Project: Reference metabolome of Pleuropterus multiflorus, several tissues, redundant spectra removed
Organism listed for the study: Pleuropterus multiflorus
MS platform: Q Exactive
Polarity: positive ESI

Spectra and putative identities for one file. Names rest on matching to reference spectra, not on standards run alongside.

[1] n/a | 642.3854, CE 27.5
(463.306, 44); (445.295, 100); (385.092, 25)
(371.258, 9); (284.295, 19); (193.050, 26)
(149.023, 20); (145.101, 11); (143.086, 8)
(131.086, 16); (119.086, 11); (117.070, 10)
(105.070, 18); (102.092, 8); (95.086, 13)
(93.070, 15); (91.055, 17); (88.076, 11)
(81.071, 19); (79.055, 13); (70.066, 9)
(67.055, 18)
Likely formula C33H52O11 ([M+NH4]+, ion C33H56NO11+).
Peaks:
- 463.306 C27H43O6+ (loss of C6H13NO5)
- 445.295 C27H41O5+ (loss of C6H15NO6)
- 371.258 C24H35O3+
- 284.295 C18H38NO+
- 193.050 C10H9O4+
- 149.023 C8H5O3+
- 145.101 C11H13+
- 143.086 C11H11+
- 131.086 C10H11+
- 119.086 C9H11+
- 117.070 C9H9+
- 105.070 C8H9+
- 95.086 C7H11+
- 93.070 C7H9+
- 91.055 C7H7+
- 81.071 C6H9+
- 79.055 C6H7+
- 67.055 C5H7+

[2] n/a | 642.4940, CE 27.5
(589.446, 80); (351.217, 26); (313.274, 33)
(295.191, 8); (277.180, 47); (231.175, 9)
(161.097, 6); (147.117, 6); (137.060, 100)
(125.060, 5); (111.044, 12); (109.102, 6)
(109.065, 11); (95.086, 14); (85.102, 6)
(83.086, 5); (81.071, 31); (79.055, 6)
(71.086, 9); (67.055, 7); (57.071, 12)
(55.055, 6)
Likely formula C36H64O8 ([M+NH4]+, ion C36H68NO8+).
Peaks:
- 589.446 C36H61O6+ (loss of 2 H2O + NH3)
- 351.217 C20H31O5+
- 313.274 C19H37O3+
- 295.191 C17H27O4+
- 277.180 C17H25O3+
- 231.175 C16H23O+
- 161.097 C11H13O+
- 147.117 C11H15+
- 137.060 C8H9O2+
- 125.060 C7H9O2+
- 111.044 C6H7O2+
- 109.102 C8H13+
- 109.065 C7H9O+
- 95.086 C7H11+
- 85.102 C6H13+
- 83.086 C6H11+
- 81.071 C6H9+
- 79.055 C6H7+
- 71.086 C5H11+
- 67.055 C5H7+
- 57.071 C4H9+
- 55.055 C4H7+

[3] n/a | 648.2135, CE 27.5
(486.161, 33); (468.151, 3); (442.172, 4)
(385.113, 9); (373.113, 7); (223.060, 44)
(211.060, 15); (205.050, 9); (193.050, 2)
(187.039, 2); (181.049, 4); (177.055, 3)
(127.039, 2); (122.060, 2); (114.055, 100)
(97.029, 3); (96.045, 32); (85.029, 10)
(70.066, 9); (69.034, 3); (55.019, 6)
Tentative composition C27H38NO17+.
Peaks:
- 486.161 C21H28NO12+ (loss of C6H10O5)
- 442.172 C20H28NO10+
- 385.113 C17H21O10+
- 373.113 C16H21O10+
- 223.060 C11H11O5+
- 211.060 C10H11O5+
- 205.050 C11H9O4+
- 181.049 C9H9O4+
- 85.029 C4H5O2+
- 55.019 C3H3O+

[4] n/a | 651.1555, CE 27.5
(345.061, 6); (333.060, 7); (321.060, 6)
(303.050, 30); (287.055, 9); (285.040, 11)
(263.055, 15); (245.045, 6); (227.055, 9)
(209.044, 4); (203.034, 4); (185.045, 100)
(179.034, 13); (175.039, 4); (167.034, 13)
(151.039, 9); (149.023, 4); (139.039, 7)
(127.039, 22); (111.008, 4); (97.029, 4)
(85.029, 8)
Tentative composition C29H31O17+.
Peaks:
- 345.061 C17H13O8+
- 333.060 C16H13O8+
- 321.060 C15H13O8+
- 303.050 C15H11O7+
- 287.055 C15H11O6+
- 285.040 C15H9O6+
- 263.055 C13H11O6+
- 245.045 C13H9O5+
- 227.055 C10H11O6+
- 209.044 C10H9O5+
- 185.045 C8H9O5+
- 179.034 C9H7O4+
- 167.034 C8H7O4+
- 151.039 C8H7O3+
- 139.039 C7H7O3+
- 127.039 C6H7O3+
- 111.008 C5H3O3+
- 85.029 C4H5O2+

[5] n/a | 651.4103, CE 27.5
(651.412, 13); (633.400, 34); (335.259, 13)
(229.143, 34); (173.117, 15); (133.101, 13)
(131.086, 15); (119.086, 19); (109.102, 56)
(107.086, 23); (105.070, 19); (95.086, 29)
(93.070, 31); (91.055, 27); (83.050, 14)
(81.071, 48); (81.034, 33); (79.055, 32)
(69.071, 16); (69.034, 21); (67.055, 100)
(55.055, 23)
Composition C36H59O10+; not identified further.
Peaks:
- 651.412 C36H59O10+ precursor
- 633.400 C36H57O9+ (loss of H2O)
- 335.259 C21H35O3+
- 229.143 C12H21O4+
- 173.117 C9H17O3+
- 133.101 C10H13+
- 131.086 C10H11+
- 119.086 C9H11+
- 109.102 C8H13+
- 107.086 C8H11+
- 105.070 C8H9+
- 95.086 C7H11+
- 93.070 C7H9+
- 91.055 C7H7+
- 83.050 C5H7O+
- 81.071 C6H9+
- 81.034 C5H5O+
- 79.055 C6H7+
- 69.071 C5H9+
- 69.034 C4H5O+
- 67.055 C5H7+
- 55.055 C4H7+

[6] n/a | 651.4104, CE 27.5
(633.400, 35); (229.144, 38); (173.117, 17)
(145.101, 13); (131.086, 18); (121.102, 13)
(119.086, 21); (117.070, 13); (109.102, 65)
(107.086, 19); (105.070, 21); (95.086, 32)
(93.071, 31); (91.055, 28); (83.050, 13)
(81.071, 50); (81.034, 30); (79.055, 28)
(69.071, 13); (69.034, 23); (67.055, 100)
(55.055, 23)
Composition C36H59O10+; not identified further.
Peaks:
- 633.400 C36H57O9+ (loss of H2O)
- 229.144 C12H21O4+
- 173.117 C9H17O3+
- 145.101 C11H13+
- 131.086 C10H11+
- 121.102 C9H13+
- 119.086 C9H11+
- 117.070 C9H9+
- 109.102 C8H13+
- 107.086 C8H11+
- 105.070 C8H9+
- 95.086 C7H11+
- 93.071 C7H9+
- 91.055 C7H7+
- 83.050 C5H7O+
- 81.071 C6H9+
- 81.034 C5H5O+
- 79.055 C6H7+
- 69.071 C5H9+
- 69.034 C4H5O+
- 67.055 C5H7+
- 55.055 C4H7+

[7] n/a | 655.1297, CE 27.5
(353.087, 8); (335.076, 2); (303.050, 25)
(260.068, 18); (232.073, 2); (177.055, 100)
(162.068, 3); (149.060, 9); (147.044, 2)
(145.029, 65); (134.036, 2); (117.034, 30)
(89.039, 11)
Likely formula C31H26O16 ([M+H]+, ion C31H27O16+).
Peaks:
- 353.087 C16H17O9+
- 303.050 C15H11O7+
- 260.068 C14H12O5+•
- 177.055 C10H9O3+
- 149.060 C9H9O2+
- 145.029 C9H5O2+
- 117.034 C8H5O+
- 89.039 C7H5+
Possible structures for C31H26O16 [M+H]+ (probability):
- COc1cc(C=CC(=O)OC2C(Oc3c(-c4ccc(O)c(O)c4)oc4cc(O)cc(O)c4c3=O)OC(C(=O)O)C(O)C2O)ccc1O (in silico), p=0.09
- COc1cc(C=CC(=O)OC2C(C(=O)O)OC(Oc3c(-c4ccc(O)c(O)c4)oc4cc(O)cc(O)c4c3=O)C(O)C2O)ccc1O (in silico), p=0.05
- COc1ccc(C=CC(=O)OC2C(C(=O)O)OC(Oc3c(-c4ccc(O)c(O)c4)oc4cc(O)cc(O)c4c3=O)C(O)C2O)cc1O, p=0.04
- other, p=0.82

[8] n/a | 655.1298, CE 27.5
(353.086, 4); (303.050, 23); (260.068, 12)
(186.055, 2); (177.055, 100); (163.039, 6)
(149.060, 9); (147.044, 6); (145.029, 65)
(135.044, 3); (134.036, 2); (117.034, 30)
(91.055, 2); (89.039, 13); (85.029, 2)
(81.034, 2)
Likely formula C31H26O16 ([M+H]+, ion C31H27O16+).
Peaks:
- 303.050 C15H11O7+
- 260.068 C14H12O5+•
- 177.055 C10H9O3+
- 163.039 C9H7O3+
- 149.060 C9H9O2+
- 147.044 C9H7O2+
- 145.029 C9H5O2+
- 117.034 C8H5O+
- 89.039 C7H5+
Possible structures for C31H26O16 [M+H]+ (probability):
- COc1cc(C=CC(=O)OC2C(Oc3c(-c4ccc(O)c(O)c4)oc4cc(O)cc(O)c4c3=O)OC(C(=O)O)C(O)C2O)ccc1O (in silico), p=0.09
- COc1cc(C=CC(=O)OC2C(C(=O)O)OC(Oc3c(-c4ccc(O)c(O)c4)oc4cc(O)cc(O)c4c3=O)C(O)C2O)ccc1O (in silico), p=0.05
- COc1ccc(C=CC(=O)OC2C(C(=O)O)OC(Oc3c(-c4ccc(O)c(O)c4)oc4cc(O)cc(O)c4c3=O)C(O)C2O)cc1O, p=0.04
- other, p=0.82

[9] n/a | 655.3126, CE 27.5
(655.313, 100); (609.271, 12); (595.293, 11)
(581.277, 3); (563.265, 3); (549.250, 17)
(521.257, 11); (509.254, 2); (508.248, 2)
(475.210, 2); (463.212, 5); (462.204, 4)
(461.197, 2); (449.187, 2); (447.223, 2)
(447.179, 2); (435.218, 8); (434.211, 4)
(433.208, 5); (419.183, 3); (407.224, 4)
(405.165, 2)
Likely formula C37H42N4O7 ([M+H]+, ion C37H43N4O7+). Likely class: Tetrapyrroles and derivatives.
Peaks:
- 655.313 C37H43N4O7+ precursor
- 609.271 C35H37N4O6+ (loss of C2H6O)
- 595.293 C35H39N4O5+ (loss of C2H4O2)
- 581.277 C34H37N4O5+ (loss of C3H6O2)
- 563.265 C34H35N4O4+ (loss of C3H8O3)
- 549.250 C33H33N4O4+ (loss of C4H10O3)
- 508.248 C33H34NO4+ (loss of C4H9N3O3)
- 462.204 C26H28N3O5+ (loss of C11H15NO2)
- 449.187 C29H25N2O3+
- 433.208 C21H29N4O6+
- 419.183 C21H27N2O7+
- 405.165 C20H25N2O7+

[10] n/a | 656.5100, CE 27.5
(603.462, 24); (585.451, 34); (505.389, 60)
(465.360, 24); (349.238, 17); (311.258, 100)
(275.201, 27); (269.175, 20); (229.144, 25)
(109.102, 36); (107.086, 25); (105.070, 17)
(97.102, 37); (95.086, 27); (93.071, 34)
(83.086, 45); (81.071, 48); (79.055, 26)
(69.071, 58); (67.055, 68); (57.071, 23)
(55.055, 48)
Likely formula C37H66O8 ([M+NH4]+, ion C37H70NO8+).
Peaks:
- 603.462 C37H63O6+ (loss of 2 H2O + NH3)
- 585.451 C37H61O5+ (loss of H9NO3)
- 465.360 C28H49O5+ (loss of C9H21NO3)
- 349.238 C21H33O4+
- 311.258 C19H35O3+
- 275.201 C18H27O2+
- 269.175 C15H25O4+
- 229.144 C12H21O4+
- 109.102 C8H13+
- 107.086 C8H11+
- 105.070 C8H9+
- 97.102 C7H13+
- 95.086 C7H11+
- 93.071 C7H9+
- 83.086 C6H11+
- 81.071 C6H9+
- 79.055 C6H7+
- 69.071 C5H9+
- 67.055 C5H7+
- 57.071 C4H9+
- 55.055 C4H7+

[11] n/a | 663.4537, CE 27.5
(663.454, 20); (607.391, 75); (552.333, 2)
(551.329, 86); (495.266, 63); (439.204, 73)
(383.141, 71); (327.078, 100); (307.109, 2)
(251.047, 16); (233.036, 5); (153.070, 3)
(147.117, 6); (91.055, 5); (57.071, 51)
C42H63O4P, [M+H]+: Tris(2,4-di-tert-butylphenyl)phosphate or an isomer (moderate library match). CC(C)(C)c1ccc(OP(=O)(Oc2ccc(C(C)(C)C)cc2C(C)(C)C)Oc2ccc(C(C)(C)C)cc2C(C)(C)C)c(C(C)(C)C)c1.
Peaks:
- 663.454 C42H64O4P+ precursor
- 607.391 C38H56O4P+ (loss of C4H8)
- 551.329 C34H48O4P+ (loss of C8H16)
- 495.266 C30H40O4P+ (loss of C12H24)
- 439.204 C26H32O4P+
- 383.141 C22H24O4P+
- 327.078 C18H16O4P+

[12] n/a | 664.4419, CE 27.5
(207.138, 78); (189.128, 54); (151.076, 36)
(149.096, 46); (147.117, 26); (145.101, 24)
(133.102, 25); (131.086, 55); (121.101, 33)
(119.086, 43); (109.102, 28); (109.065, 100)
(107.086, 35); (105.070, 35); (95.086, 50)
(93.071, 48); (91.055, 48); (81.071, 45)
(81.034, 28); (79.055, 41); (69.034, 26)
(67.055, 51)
Likely formula C37H58O9 ([M+NH4]+, ion C37H62NO9+).
Peaks:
- 207.138 C13H19O2+
- 189.128 C13H17O+
- 151.076 C9H11O2+
- 149.096 C10H13O+
- 147.117 C11H15+
- 145.101 C11H13+
- 133.102 C10H13+
- 131.086 C10H11+
- 121.101 C9H13+
- 119.086 C9H11+
- 109.102 C8H13+
- 109.065 C7H9O+
- 107.086 C8H11+
- 105.070 C8H9+
- 95.086 C7H11+
- 93.071 C7H9+
- 91.055 C7H7+
- 81.071 C6H9+
- 81.034 C5H5O+
- 79.055 C6H7+
- 69.034 C4H5O+
- 67.055 C5H7+

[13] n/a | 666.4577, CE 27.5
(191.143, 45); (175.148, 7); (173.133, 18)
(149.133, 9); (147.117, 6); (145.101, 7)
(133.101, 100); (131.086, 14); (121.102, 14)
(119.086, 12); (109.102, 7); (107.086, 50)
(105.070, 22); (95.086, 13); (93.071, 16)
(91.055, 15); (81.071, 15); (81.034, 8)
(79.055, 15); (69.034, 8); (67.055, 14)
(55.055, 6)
Likely formula C37H60O9 ([M+NH4]+, ion C37H64NO9+).
Peaks:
- 191.143 C13H19O+
- 175.148 C13H19+
- 173.133 C13H17+
- 149.133 C11H17+
- 147.117 C11H15+
- 145.101 C11H13+
- 133.101 C10H13+
- 131.086 C10H11+
- 121.102 C9H13+
- 119.086 C9H11+
- 109.102 C8H13+
- 107.086 C8H11+
- 105.070 C8H9+
- 95.086 C7H11+
- 93.071 C7H9+
- 91.055 C7H7+
- 81.071 C6H9+
- 81.034 C5H5O+
- 79.055 C6H7+
- 69.034 C4H5O+
- 67.055 C5H7+
- 55.055 C4H7+

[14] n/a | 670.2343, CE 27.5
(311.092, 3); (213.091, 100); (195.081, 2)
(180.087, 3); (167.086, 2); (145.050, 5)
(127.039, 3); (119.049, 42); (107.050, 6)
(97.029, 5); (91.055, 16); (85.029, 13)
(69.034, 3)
Likely formula C30H36O16 ([M+NH4]+, ion C30H40NO16+).
Peaks:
- 213.091 C14H13O2+
- 145.050 C6H9O4+
- 119.049 C8H7O+
- 107.050 C7H7O+
- 97.029 C5H5O2+
- 91.055 C7H7+
- 85.029 C4H5O2+

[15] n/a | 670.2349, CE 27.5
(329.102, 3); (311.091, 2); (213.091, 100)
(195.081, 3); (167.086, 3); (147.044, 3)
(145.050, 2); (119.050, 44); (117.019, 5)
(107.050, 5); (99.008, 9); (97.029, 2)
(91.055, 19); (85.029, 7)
Likely formula C30H36O16 ([M+NH4]+, ion C30H40NO16+).
Peaks:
- 213.091 C14H13O2+
- 119.050 C8H7O+
- 117.019 C4H5O4+
- 107.050 C7H7O+
- 99.008 C4H3O3+
- 91.055 C7H7+
- 85.029 C4H5O2+

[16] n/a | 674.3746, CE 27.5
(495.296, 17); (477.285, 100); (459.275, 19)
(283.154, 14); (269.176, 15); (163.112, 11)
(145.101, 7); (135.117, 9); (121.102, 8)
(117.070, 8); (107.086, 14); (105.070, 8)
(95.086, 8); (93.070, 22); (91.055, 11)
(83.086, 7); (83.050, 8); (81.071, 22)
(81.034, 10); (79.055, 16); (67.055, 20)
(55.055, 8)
Likely formula C33H52O13 ([M+NH4]+, ion C33H56NO13+).
Peaks:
- 495.296 C27H43O8+ (loss of C6H13NO5)
- 477.285 C27H41O7+ (loss of C6H15NO6)
- 283.154 C15H23O5+
- 269.176 C15H25O4+
- 163.112 C11H15O+
- 145.101 C11H13+
- 135.117 C10H15+
- 121.102 C9H13+
- 117.070 C9H9+
- 107.086 C8H11+
- 105.070 C8H9+
- 95.086 C7H11+
- 93.070 C7H9+
- 91.055 C7H7+
- 83.086 C6H11+
- 83.050 C5H7O+
- 81.071 C6H9+
- 81.034 C5H5O+
- 79.055 C6H7+
- 67.055 C5H7+
- 55.055 C4H7+

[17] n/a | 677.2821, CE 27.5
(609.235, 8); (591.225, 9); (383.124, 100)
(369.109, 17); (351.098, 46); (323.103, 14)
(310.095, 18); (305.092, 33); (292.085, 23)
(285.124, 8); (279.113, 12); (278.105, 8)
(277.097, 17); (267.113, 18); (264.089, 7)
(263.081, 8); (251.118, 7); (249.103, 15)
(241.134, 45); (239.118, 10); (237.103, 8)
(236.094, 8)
Unknown.

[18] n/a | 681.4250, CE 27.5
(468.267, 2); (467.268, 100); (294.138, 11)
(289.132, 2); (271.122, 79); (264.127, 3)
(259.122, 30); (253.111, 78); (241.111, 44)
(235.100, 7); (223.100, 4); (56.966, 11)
Unknown.

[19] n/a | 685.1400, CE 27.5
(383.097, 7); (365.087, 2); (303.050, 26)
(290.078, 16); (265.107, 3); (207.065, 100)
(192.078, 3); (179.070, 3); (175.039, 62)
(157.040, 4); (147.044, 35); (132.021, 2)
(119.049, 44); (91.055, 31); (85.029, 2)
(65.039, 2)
Likely formula C32H28O17 ([M+H]+, ion C32H29O17+).
Peaks:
- 383.097 C17H19O10+
- 303.050 C15H11O7+
- 290.078 C15H14O6+•
- 207.065 C11H11O4+
- 175.039 C10H7O3+
- 147.044 C9H7O2+
- 119.049 C8H7O+
- 91.055 C7H7+
Possible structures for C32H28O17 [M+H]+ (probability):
- COc1cc(C=CC(=O)Oc2c(-c3ccc(O)cc3)oc3cc(OC4OC(C(=O)O)C(O)C(O)C4O)c(O)c(O)c3c2=O)cc(OC)c1O, p=0.27
- COc1cc(C=CC(=O)OC2C(Oc3c(-c4ccc(O)c(O)c4)oc4cc(O)cc(O)c4c3=O)OC(C(=O)O)C(O)C2O)cc(OC)c1O (in silico), p=0.08
- other, p=0.65

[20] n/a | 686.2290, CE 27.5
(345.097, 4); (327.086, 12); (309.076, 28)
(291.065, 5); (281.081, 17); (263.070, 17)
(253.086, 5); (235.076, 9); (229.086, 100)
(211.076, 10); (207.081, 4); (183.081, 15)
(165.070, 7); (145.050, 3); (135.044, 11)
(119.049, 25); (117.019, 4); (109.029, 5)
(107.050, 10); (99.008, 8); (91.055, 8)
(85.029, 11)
Likely formula C30H36O17 ([M+NH4]+, ion C30H40NO17+). Likely class: Stilbenes.
Peaks:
- 327.086 C18H15O6+
- 309.076 C18H13O5+
- 291.065 C18H11O4+
- 281.081 C17H13O4+
- 263.070 C17H11O3+
- 253.086 C16H13O3+
- 235.076 C16H11O2+
- 229.086 C14H13O3+
- 211.076 C14H11O2+
- 183.081 C13H11O+
- 165.070 C13H9+
- 135.044 C8H7O2+
- 119.049 C8H7O+
- 109.029 C6H5O2+
- 107.050 C7H7O+
- 99.008 C4H3O3+
- 91.055 C7H7+
- 85.029 C4H5O2+

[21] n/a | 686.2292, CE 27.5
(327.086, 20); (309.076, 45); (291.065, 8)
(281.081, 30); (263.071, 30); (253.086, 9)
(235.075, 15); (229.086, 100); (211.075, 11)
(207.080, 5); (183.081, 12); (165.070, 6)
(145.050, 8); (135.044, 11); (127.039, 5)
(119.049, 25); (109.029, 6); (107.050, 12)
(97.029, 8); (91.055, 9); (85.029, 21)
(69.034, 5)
Likely formula C30H36O17 ([M+NH4]+, ion C30H40NO17+).
Peaks:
- 327.086 C18H15O6+
- 309.076 C18H13O5+
- 291.065 C18H11O4+
- 281.081 C17H13O4+
- 263.071 C17H11O3+
- 253.086 C16H13O3+
- 235.075 C16H11O2+
- 229.086 C14H13O3+
- 211.075 C14H11O2+
- 207.080 C15H11O+
- 183.081 C13H11O+
- 165.070 C13H9+
- 145.050 C6H9O4+
- 135.044 C8H7O2+
- 127.039 C6H7O3+
- 119.049 C8H7O+
- 109.029 C6H5O2+
- 107.050 C7H7O+
- 97.029 C5H5O2+
- 91.055 C7H7+
- 85.029 C4H5O2+
- 69.034 C4H5O+

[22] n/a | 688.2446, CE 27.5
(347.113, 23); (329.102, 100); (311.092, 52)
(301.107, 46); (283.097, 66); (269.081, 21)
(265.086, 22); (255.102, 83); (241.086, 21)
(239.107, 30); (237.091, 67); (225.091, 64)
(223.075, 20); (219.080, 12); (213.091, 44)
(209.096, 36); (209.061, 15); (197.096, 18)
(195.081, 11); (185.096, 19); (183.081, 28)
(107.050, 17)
Likely formula C30H38O17 ([M+NH4]+, ion C30H42NO17+).
Peaks:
- 347.113 C18H19O7+
- 329.102 C18H17O6+
- 311.092 C18H15O5+
- 301.107 C17H17O5+
- 283.097 C17H15O4+
- 269.081 C16H13O4+
- 265.086 C17H13O3+
- 255.102 C16H15O3+
- 241.086 C15H13O3+
- 239.107 C16H15O2+
- 237.091 C16H13O2+
- 225.091 C15H13O2+
- 223.075 C15H11O2+
- 219.080 C16H11O+
- 213.091 C14H13O2+
- 209.096 C15H13O+
- 209.061 C14H9O2+
- 197.096 C14H13O+
- 195.081 C14H11O+
- 185.096 C13H13O+
- 183.081 C13H11O+
- 107.050 C7H7O+

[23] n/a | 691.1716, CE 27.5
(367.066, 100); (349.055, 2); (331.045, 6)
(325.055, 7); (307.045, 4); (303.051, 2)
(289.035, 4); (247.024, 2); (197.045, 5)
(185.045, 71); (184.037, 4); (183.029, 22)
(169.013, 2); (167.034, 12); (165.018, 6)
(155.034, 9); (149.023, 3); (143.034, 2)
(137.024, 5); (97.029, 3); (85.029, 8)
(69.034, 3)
C28H35O20+ fits the precursor and fragments; [M+H]+ of C28H34O20. Structure not assigned.
Peaks:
- 367.066 C16H15O10+
- 331.045 C16H11O8+
- 325.055 C14H13O9+
- 307.045 C14H11O8+
- 197.045 C9H9O5+
- 185.045 C8H9O5+
- 183.029 C8H7O5+
- 167.034 C8H7O4+
- 165.018 C8H5O4+
- 155.034 C7H7O4+
- 137.024 C7H5O3+
- 85.029 C4H5O2+

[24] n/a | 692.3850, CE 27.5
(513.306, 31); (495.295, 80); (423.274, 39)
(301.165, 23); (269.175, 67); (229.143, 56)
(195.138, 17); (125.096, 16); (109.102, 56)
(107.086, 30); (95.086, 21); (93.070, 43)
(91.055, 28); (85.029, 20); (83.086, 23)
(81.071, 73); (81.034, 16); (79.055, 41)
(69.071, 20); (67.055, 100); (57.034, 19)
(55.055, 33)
Likely formula C33H54O14 ([M+NH4]+, ion C33H58NO14+).
Peaks:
- 513.306 C27H45O9+ (loss of C6H13NO5)
- 495.295 C27H43O8+ (loss of C6H15NO6)
- 423.274 C24H39O6+
- 301.165 C15H25O6+
- 269.175 C15H25O4+
- 229.143 C12H21O4+
- 195.138 C12H19O2+
- 125.096 C8H13O+
- 109.102 C8H13+
- 107.086 C8H11+
- 95.086 C7H11+
- 93.070 C7H9+
- 91.055 C7H7+
- 85.029 C4H5O2+
- 83.086 C6H11+
- 81.071 C6H9+
- 81.034 C5H5O+
- 79.055 C6H7+
- 69.071 C5H9+
- 67.055 C5H7+
- 57.034 C3H5O+
- 55.055 C4H7+

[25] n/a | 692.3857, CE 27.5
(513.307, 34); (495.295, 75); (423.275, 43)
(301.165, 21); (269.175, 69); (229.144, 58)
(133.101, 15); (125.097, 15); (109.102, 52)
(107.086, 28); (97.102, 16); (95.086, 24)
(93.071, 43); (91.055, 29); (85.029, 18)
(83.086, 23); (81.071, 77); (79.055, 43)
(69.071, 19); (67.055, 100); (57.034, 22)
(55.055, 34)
Likely formula C33H54O14 ([M+NH4]+, ion C33H58NO14+).
Peaks:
- 513.307 C27H45O9+ (loss of C6H13NO5)
- 495.295 C27H43O8+ (loss of C6H15NO6)
- 423.275 C24H39O6+
- 301.165 C15H25O6+
- 269.175 C15H25O4+
- 229.144 C12H21O4+
- 133.101 C10H13+
- 125.097 C8H13O+
- 109.102 C8H13+
- 107.086 C8H11+
- 97.102 C7H13+
- 95.086 C7H11+
- 93.071 C7H9+
- 91.055 C7H7+
- 85.029 C4H5O2+
- 83.086 C6H11+
- 81.071 C6H9+
- 79.055 C6H7+
- 69.071 C5H9+
- 67.055 C5H7+
- 57.034 C3H5O+
- 55.055 C4H7+
